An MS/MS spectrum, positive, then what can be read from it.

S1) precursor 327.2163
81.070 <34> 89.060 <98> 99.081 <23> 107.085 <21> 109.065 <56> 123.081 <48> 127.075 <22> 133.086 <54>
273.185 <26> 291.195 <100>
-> The ion is C18H31O5+. Another ion of the same compound would help confirm this. Estimated probability 0.94. Elutes at 3.4 min.

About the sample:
Source given for the study: environmental samples
Mass spectrometer: Q Exactive
Study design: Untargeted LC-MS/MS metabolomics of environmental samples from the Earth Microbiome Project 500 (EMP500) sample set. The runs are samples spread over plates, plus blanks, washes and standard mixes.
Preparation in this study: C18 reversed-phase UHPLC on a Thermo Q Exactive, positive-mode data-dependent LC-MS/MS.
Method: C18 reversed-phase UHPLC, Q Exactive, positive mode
Dataset: EMP 500 Metabolomics
